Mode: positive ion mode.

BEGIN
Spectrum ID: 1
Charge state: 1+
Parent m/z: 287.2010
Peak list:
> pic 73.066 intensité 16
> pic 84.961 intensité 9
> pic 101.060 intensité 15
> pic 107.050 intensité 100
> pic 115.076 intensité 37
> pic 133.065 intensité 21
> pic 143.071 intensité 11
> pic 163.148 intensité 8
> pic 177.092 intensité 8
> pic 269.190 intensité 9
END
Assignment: Main product ions: 133.065 C9H9O+, 115.076 C6H11O2+, 107.050 C7H7O+, 73.066 C4H9O+. Ion formula C19H27O2+; adduct and structure open. It comes off at 7.8 min.

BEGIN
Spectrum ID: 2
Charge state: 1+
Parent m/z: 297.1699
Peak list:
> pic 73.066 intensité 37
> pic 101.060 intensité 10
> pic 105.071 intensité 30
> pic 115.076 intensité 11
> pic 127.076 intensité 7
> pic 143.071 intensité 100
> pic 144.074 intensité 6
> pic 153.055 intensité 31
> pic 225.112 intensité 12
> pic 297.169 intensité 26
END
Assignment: Peaks explained: 153.055 C8H9O3+, 105.071 C8H9+, 73.066 C4H9O+. Tentative composition C16H25O5+. It comes off at 8.3 min.

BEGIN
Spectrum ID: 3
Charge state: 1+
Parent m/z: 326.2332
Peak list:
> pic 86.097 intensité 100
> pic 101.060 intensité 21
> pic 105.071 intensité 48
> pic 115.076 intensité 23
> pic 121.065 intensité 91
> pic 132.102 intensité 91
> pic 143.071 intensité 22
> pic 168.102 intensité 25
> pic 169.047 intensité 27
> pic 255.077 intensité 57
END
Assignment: Assigned ions: 132.102 C6H14NO2+, 121.065 C8H9O+, 86.097 C5H12N+. Ion C18H32NO4+, likely [M+H]+ of C18H31NO4; structure open. It comes off at 7.8 min.

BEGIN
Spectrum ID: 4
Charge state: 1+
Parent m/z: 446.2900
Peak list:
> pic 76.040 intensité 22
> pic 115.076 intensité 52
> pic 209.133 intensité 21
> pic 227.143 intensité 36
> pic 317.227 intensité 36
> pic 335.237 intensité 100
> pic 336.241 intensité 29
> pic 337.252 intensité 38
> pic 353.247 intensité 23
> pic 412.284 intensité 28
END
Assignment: Fragment formulas: 353.247 C24H33O2+, 337.252 C24H33O+, 335.237 C24H31O+, 317.227 C24H29+, 227.143 C16H19O+, 115.076 C6H11O2+. Ion formula C26H40NO5+; adduct and structure open. It comes off at 7.8 min.

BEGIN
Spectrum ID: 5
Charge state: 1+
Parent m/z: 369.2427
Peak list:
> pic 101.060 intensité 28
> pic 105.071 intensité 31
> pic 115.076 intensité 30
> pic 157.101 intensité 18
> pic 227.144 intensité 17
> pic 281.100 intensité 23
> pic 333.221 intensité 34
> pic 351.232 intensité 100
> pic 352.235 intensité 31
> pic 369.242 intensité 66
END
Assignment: Main product ions: 351.232 C24H31O2+, 333.221 C24H29O+, 157.101 C12H13+, 115.076 C6H11O2+, 105.071 C8H9+, 101.060 C5H9O2+. Ion formula C24H33O3+; adduct and structure open. It comes off at 8.2 min.

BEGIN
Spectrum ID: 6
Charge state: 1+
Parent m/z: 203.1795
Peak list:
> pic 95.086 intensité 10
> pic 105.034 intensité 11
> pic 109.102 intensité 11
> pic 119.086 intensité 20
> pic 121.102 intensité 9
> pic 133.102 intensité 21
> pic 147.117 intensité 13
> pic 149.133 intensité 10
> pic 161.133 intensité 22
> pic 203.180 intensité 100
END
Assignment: Ion formula C15H23+; adduct and structure open. It comes off at 8.3 min.

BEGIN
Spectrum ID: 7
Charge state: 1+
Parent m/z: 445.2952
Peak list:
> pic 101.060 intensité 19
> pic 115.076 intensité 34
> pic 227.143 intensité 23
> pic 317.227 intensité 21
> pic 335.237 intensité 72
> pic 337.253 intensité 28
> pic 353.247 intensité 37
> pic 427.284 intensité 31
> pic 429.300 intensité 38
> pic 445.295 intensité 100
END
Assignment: Peaks explained: 427.284 C27H39O4+, 353.247 C24H33O2+, 337.253 C24H33O+, 335.237 C24H31O+, 227.143 C16H19O+, 115.076 C6H11O2+. Tentative composition C27H41O5+. It comes off at 7.9 min.

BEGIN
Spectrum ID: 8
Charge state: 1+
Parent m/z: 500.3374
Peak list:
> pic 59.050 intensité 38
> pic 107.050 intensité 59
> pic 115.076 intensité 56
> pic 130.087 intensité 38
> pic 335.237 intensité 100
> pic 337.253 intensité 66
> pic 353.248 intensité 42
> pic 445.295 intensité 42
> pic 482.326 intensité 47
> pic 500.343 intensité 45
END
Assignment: Peaks explained: 337.253 C24H33O+, 335.237 C24H31O+, 115.076 C6H11O2+, 107.050 C7H7O+. Tentative composition C30H46NO5+. It comes off at 8.2 min.

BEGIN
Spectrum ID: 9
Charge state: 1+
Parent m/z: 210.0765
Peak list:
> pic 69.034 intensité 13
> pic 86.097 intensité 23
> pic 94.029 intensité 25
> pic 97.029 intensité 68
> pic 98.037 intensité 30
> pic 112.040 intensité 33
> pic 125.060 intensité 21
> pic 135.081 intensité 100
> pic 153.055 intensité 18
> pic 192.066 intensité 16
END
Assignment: Peaks explained: 135.081 C9H11O+, 112.040 C5H6NO2+, 97.029 C5H5O2+. Tentative composition C10H12NO4+. It comes off at 7.9 min.

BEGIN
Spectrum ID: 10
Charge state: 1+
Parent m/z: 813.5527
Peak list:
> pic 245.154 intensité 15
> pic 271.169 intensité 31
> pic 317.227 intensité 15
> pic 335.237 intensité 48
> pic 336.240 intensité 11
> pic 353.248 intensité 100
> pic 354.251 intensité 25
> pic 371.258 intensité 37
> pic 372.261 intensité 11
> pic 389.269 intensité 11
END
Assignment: Assigned ions: 371.258 C24H35O3+, 353.248 C24H33O2+, 335.237 C24H31O+, 317.227 C24H29+, 271.169 C18H23O2+, 245.154 C16H21O2+. Ion formula C48H77O10+; adduct and structure open. It comes off at 7.9 min.
Structure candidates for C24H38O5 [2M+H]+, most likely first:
  3-alpha-7-beta-12-keto, CC(CCC(=O)O)C1CCC2C3C(O)CC4CC(O)CCC4(C)C3CC(=O)C12C: 30%
  something else: 70%

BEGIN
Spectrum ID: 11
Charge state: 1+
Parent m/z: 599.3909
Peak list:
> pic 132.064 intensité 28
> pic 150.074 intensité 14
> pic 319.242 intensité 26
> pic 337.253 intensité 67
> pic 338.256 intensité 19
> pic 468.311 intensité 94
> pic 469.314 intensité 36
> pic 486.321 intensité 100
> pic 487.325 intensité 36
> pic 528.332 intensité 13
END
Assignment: Peaks explained: 528.332 C31H46NO6+, 486.321 C29H44NO5+, 468.311 C29H42NO4+, 319.242 C24H31+. Ion C31H55N2O9+, likely [M+NH4]+ of C31H51NO9; structure open. It comes off at 8.3 min.
Structure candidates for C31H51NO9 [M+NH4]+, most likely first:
  CC(=O)OC1CCC2(C)C(C1)CC(O)C1C2CC(O)C2(C)C(C(C)CCC(=O)NCC(=O)OCC(O)CO)CCC12 (in silico): 6%
  CC(=O)OC1CC2CC(O)CCC2(C)C2CC(O)C3(C)C(C(C)CCC(=O)NCC(=O)OCC(O)CO)CCC3C12 (in silico): 5%
  something else: 89%

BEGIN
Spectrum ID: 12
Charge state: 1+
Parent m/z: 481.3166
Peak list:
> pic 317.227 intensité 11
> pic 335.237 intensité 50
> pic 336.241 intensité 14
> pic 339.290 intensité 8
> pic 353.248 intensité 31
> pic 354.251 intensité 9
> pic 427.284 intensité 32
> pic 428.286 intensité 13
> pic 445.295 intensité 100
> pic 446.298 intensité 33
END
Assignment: Fragments: 445.295 C27H41O5+, 427.284 C27H39O4+, 335.237 C24H31O+. Ion C27H45O7+, likely [M+H]+ of C27H44O7; structure open. It comes off at 8.0 min.

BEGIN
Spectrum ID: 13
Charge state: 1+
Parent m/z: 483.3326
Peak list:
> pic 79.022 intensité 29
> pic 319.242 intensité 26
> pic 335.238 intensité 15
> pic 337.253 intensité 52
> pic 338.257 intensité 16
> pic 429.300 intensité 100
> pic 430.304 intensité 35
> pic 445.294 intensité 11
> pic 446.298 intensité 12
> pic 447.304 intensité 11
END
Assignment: Peaks explained: 429.300 C27H41O4+, 337.253 C24H33O+, 319.242 C24H31+. Ion C27H47O7+, likely [M+H]+ of C27H46O7; structure open. It comes off at 7.9 min.

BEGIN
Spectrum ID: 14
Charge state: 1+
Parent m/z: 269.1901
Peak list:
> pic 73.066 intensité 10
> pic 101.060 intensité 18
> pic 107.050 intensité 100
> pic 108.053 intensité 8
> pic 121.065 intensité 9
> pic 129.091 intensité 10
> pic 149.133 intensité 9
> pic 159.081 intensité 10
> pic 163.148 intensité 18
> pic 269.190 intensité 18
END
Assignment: Peaks explained: 163.148 C12H19+, 159.081 C11H11O+, 149.133 C11H17+, 121.065 C8H9O+, 107.050 C7H7O+, 73.066 C4H9O+. Ion formula C19H25O+; adduct and structure open. It comes off at 8.1 min.

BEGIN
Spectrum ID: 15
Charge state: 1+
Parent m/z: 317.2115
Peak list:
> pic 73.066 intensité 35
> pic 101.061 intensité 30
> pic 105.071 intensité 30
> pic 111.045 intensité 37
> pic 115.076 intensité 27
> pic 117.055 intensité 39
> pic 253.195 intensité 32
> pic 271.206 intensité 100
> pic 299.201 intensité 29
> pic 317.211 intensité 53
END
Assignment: Ion formula C20H29O3+; adduct and structure open. It comes off at 8.0 min.

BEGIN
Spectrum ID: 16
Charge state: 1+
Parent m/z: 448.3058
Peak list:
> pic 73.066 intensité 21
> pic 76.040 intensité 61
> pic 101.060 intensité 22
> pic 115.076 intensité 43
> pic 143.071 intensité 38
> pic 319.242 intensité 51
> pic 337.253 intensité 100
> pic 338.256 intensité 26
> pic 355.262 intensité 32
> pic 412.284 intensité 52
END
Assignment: Ion formula C26H42NO5+; adduct and structure open. It comes off at 8.2 min.

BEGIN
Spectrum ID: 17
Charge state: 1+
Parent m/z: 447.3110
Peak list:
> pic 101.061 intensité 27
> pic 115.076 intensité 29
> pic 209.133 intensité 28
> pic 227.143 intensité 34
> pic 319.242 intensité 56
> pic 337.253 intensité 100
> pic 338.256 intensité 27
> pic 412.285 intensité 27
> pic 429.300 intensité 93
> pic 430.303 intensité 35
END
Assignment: Ion formula C27H43O5+; adduct and structure open. Class: Steroids and steroid derivatives. It comes off at 7.9 min.

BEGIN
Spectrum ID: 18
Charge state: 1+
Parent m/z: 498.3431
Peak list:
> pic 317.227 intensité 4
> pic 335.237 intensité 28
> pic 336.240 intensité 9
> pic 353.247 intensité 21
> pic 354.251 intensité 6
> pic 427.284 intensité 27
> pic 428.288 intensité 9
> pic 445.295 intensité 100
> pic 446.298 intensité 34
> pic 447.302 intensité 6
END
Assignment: Fragment formulas: 445.295 C27H41O5+, 427.284 C27H39O4+, 353.247 C24H33O2+, 335.237 C24H31O+. Ion C27H48NO7+, likely [M+NH4]+ of C27H44O7; structure open. It comes off at 8.0 min.
Structure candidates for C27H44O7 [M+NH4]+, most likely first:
  CC(CCC(=O)OCC(O)CO)C1CCC2C3C(=O)CC4CC(O)CCC4(C)C3CC(O)C12C (in silico): 20%
  something else: 80%

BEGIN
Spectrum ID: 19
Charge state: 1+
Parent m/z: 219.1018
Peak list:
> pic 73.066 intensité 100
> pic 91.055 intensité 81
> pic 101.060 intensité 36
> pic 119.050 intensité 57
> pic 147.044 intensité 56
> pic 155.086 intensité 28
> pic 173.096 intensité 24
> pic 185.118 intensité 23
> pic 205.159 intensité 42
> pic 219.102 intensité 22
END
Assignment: Ion formula C13H15O3+; adduct and structure open. It comes off at 7.9 min.

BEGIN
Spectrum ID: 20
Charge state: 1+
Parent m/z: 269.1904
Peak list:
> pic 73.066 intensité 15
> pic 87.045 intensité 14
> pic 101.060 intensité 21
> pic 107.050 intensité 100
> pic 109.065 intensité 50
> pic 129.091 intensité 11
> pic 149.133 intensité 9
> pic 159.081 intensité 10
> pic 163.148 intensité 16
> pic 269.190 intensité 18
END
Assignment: Main product ions: 163.148 C12H19+, 109.065 C7H9O+, 107.050 C7H7O+. Ion formula C19H25O+; adduct and structure open. It comes off at 7.8 min.

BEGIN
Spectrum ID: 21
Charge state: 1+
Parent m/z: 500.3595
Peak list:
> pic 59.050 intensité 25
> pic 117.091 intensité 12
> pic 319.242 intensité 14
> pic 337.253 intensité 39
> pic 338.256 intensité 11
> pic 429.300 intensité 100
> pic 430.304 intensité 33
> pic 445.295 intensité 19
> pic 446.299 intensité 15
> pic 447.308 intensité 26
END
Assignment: Fragments: 429.300 C27H41O4+, 337.253 C24H33O+, 117.091 C6H13O2+, 59.050 C3H7O+. Ion C27H50NO7+, likely [M+NH4]+ of C27H46O7; structure open. It comes off at 7.9 min.
Structure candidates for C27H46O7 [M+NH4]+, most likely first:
  CC(CCC(=O)OCC(O)CO)C1CCC2C3C(O)CC4CC(O)CCC4(C)C3CC(O)C12C (in silico): 9%
  CC(CCC(=O)OC(CO)CO)C1CCC2C3C(O)CC4CC(O)CCC4(C)C3CC(O)C12C (in silico): 3%
  something else: 88%

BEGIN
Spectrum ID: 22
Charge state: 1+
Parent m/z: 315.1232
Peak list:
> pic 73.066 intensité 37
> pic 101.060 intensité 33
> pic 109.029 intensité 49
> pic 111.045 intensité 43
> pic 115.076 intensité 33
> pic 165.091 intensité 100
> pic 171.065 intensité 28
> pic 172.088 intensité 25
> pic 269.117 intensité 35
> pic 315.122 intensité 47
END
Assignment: Fragment formulas: 269.117 C17H17O3+, 165.091 C10H13O2+, 115.076 C6H11O2+, 111.045 C6H7O2+, 109.029 C6H5O2+, 73.066 C4H9O+. Tentative composition C18H19O5+. It comes off at 7.8 min.

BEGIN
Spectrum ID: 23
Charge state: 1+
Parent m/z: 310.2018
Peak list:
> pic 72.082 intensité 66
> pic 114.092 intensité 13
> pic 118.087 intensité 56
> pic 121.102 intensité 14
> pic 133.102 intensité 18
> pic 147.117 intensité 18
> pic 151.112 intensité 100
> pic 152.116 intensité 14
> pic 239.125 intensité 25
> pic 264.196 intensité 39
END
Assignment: Fragment formulas: 151.112 C10H15O+, 72.082 C4H10N+. Ion C17H28NO4+, likely [M+H]+ of C17H27NO4; structure open. Class: Carboxylic acids and derivatives. It comes off at 7.8 min.
Structure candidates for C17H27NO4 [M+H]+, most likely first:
  CCC=CCC1C(=O)CCC1CC(=O)NC(C(=O)O)C(C)C (in silico): 14%
  something else: 86%

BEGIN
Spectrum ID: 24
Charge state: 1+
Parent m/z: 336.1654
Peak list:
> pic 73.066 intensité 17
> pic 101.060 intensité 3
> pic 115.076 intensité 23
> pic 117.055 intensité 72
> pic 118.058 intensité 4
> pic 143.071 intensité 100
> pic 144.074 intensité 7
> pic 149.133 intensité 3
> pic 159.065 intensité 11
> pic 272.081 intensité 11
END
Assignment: Assigned ions: 117.055 C5H9O3+, 115.076 C6H11O2+. Ion C14H26NO8+, likely [M+NH4]+ of C14H22O8; structure open. It comes off at 8.2 min.

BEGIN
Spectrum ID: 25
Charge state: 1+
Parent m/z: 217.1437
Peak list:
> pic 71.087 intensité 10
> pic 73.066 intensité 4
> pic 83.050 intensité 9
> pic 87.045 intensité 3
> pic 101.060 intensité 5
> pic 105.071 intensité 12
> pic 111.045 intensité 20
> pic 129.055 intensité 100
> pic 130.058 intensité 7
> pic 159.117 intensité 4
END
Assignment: Assigned ions: 129.055 C6H9O3+, 111.045 C6H7O2+, 105.071 C8H9+. Ion C11H21O4+, likely [M+H]+ of C11H20O4; structure open. It comes off at 8.3 min.

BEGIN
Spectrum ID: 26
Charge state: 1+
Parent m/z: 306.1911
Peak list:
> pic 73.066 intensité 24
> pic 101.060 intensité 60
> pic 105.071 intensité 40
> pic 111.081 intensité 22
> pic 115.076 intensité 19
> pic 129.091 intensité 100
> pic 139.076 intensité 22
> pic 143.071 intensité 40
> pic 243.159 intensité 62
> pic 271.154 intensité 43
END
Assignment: Fragment formulas: 243.159 C13H23O4+, 129.091 C7H13O2+. Ion C14H28NO6+, likely [M+NH4]+ of C14H24O6; structure open. It comes off at 8.2 min.

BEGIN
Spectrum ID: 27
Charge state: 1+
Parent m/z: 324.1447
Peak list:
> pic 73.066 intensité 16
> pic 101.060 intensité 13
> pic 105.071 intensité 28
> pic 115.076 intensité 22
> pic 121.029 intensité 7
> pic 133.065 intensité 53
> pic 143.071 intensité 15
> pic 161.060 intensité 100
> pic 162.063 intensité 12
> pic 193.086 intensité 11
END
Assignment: Assigned ions: 161.060 C10H9O2+, 133.065 C9H9O+. Ion formula C16H22NO6+; adduct and structure open. It comes off at 8.0 min.

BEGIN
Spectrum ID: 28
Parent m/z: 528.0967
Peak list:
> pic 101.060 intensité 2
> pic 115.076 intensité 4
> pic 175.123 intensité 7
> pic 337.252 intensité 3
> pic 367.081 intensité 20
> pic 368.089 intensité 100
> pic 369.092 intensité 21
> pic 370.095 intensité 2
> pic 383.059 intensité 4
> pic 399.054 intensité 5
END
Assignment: No annotation. It comes off at 8.3 min.

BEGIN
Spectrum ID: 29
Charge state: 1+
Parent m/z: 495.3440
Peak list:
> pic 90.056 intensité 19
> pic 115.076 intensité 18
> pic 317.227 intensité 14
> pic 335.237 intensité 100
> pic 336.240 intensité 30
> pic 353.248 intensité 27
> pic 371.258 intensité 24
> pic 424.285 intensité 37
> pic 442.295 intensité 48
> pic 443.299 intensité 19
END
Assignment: Fragments: 442.295 C27H40NO4+, 424.285 C27H38NO3+, 371.258 C24H35O3+, 353.248 C24H33O2+, 335.237 C24H31O+, 90.056 C3H8NO2+. Ion C27H47N2O6+, likely [M+NH4]+ of C27H43NO6; structure open. It comes off at 7.8 min.

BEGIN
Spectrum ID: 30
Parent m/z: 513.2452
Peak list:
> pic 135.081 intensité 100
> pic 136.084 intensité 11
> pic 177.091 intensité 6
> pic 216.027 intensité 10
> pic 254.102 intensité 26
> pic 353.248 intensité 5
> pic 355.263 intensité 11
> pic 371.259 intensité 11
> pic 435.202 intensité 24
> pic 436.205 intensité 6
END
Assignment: No annotation. It comes off at 8.3 min.

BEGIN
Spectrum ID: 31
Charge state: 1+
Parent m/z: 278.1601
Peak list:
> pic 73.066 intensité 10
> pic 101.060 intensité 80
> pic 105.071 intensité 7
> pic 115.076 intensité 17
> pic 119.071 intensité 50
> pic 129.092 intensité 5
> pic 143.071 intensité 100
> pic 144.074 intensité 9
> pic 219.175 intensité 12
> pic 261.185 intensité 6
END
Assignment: Peaks explained: 119.071 C5H11O3+, 101.060 C5H9O2+. Ion C12H24NO6+, likely [M+NH4]+ of C12H20O6; structure open. It comes off at 8.0 min.

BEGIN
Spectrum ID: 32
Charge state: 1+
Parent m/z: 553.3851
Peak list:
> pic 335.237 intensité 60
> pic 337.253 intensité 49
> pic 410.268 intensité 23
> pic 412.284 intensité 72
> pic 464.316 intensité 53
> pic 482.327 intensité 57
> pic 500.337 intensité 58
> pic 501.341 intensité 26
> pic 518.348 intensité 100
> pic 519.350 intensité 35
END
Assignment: Fragments: 518.348 C30H48NO6+, 500.337 C30H46NO5+, 482.327 C30H44NO4+, 464.316 C30H42NO3+. Ion C30H53N2O7+, likely [M+NH4]+ of C30H49NO7; structure open. It comes off at 8.3 min.

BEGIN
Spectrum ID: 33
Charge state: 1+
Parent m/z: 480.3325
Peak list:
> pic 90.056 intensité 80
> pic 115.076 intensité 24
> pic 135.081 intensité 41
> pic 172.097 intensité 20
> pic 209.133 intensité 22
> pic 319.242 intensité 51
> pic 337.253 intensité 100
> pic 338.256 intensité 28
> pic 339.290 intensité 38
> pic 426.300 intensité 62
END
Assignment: Fragments: 426.300 C27H40NO3+, 337.253 C24H33O+, 319.242 C24H31+, 90.056 C3H8NO2+. Tentative: Ala-CA (C27H45NO6, [M+H]+), CC(NC(=O)CCC(C)C1CCC2C3C(O)CC4CC(O)CCC4(C)C3CC(O)C12C)C(=O)O, or a close isomer. It comes off at 8.3 min.

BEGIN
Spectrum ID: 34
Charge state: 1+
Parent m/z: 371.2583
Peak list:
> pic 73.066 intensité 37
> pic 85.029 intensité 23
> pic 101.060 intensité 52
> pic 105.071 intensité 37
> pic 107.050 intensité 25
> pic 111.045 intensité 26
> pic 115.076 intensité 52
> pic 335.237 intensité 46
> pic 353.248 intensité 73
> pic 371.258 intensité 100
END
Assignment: Peaks explained: 353.248 C24H33O2+, 115.076 C6H11O2+, 101.060 C5H9O2+. Ion formula C24H35O3+; adduct and structure open. It comes off at 8.1 min.

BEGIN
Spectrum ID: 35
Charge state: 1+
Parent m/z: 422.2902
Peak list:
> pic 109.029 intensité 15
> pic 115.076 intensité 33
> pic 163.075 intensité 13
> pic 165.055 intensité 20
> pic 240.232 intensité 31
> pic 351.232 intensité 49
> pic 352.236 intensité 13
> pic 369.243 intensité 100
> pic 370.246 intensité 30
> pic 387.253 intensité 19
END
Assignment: Ion formula C24H40NO5+; adduct and structure open. It comes off at 8.2 min.

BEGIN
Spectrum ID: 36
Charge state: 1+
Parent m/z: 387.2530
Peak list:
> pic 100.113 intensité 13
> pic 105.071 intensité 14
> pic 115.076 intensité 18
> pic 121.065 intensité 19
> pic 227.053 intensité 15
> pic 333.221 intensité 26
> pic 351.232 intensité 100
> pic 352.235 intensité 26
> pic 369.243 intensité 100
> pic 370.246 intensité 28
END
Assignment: Assigned ions: 369.243 C24H33O3+, 351.232 C24H31O2+, 333.221 C24H29O+, 121.065 C8H9O+, 115.076 C6H11O2+, 105.071 C8H9+. Ion formula C24H35O4+; adduct and structure open. It comes off at 8.2 min.

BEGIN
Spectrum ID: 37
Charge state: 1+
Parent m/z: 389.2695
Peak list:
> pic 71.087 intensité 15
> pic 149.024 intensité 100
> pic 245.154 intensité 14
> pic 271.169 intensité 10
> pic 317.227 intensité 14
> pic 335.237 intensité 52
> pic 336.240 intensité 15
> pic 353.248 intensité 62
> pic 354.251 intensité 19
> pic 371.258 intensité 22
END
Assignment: Fragments: 371.258 C24H35O3+, 353.248 C24H33O2+, 335.237 C24H31O+, 149.024 C8H5O3+. Ion formula C24H37O4+; adduct and structure open. Class: Steroids and steroid derivatives. It comes off at 7.9 min.

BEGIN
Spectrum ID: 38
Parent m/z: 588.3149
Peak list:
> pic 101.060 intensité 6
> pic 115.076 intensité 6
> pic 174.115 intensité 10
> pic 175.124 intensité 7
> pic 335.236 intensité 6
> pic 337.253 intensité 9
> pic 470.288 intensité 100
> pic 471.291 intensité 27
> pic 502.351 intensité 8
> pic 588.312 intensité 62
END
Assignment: Unknown. It comes off at 8.3 min.

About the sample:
Sample origin: Fusarium fujikuroi
Instrument: Q Exactive
This injection: treatment: conditioned medium of R. solanacearum ΔrmyA mutant (no ralsolamycin); medium: high-nitrogen ICI medium (60 mM NH4NO3); material: culture extract
Title: Fusarium
Tags: Co-Culture 10% ICI 100% ICI
Accession: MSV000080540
